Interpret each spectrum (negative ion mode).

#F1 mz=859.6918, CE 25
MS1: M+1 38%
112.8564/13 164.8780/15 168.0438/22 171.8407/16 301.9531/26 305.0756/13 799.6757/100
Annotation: SM 42:1;O2, C47H95N2O6P, [M+HCOO]-; sphingomyelin by its class-specific fragments. Observed at 16.5 min.
Peak formulas, by exact mass: 168.0438: C4H11NO4P-

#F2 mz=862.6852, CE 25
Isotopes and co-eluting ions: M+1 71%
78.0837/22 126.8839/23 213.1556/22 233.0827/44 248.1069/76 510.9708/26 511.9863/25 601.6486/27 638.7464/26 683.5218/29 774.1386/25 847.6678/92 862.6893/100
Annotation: Not annotated. Observed at 16.4 min.

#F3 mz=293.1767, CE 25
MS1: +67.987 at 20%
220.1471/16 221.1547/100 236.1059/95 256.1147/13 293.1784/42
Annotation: Likely formula C17H26O4 ([M-H]-, ion C17H25O4-). (p = 0.98). Observed at 16.4 min.
Peak formulas, by exact mass: 220.1471: C14H20O2-•; 221.1547: C14H21O2- (C3H4O2 lost); 236.1059: C13H16O4-•; 293.1784: C17H25O4- precursor
Structure candidates for C17H26O4 [M-H]-, most likely first: CC(C)(C)C1=CC(O)(CCC(=O)O)C=C(C(C)(C)C)C1=O, p=18%; CCOC(=O)C1=CC(O)(C(C)(C)C)C(=O)C(C(C)(C)C)=C1, p=4%; (3,5-ditert-butyl-4-hydroxyphenyl) 3-hydroxypropanoate, CC(C)(C)c1cc(OC(=O)CCO)cc(C(C)(C)C)c1O, p=4%; not listed, p=74%

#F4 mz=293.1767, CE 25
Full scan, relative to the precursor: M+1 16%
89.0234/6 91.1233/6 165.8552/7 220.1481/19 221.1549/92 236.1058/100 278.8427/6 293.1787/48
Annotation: Composition C17H25O4-; not identified further. (p = 1.00). Observed at 16.6 min.
Peak formulas, by exact mass: 220.1481: C14H20O2-•; 221.1549: C14H21O2- (C3H4O2 lost); 236.1058: C13H16O4-•; 293.1787: C17H25O4- precursor

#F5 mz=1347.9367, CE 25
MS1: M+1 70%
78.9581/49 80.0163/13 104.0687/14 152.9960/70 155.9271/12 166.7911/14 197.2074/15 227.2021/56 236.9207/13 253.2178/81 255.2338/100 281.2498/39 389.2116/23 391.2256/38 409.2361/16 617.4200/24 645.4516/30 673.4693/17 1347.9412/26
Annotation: No annotation. Observed at 16.4 min.

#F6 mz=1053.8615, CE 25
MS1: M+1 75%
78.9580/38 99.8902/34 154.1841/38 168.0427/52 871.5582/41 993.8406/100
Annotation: No annotation. Observed at 16.5 min.

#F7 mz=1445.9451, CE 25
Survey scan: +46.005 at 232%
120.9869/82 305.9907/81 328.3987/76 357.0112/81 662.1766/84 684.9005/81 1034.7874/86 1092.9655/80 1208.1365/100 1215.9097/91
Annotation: Unassigned. Observed at 16.6 min.

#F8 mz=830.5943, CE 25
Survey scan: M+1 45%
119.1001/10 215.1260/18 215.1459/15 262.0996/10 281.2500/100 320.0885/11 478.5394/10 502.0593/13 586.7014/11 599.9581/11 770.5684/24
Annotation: Head-group and chain ions give phosphatidylcholine: PC 18:1_18:1, C44H84NO8P, [M+HCOO]-. Observed at 16.5 min.
Peak formulas, by exact mass: 281.2500: C18H33O2-

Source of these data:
Species: Homo sapiens
MS platform: ABI Sciex 6600 TripleTOF
Study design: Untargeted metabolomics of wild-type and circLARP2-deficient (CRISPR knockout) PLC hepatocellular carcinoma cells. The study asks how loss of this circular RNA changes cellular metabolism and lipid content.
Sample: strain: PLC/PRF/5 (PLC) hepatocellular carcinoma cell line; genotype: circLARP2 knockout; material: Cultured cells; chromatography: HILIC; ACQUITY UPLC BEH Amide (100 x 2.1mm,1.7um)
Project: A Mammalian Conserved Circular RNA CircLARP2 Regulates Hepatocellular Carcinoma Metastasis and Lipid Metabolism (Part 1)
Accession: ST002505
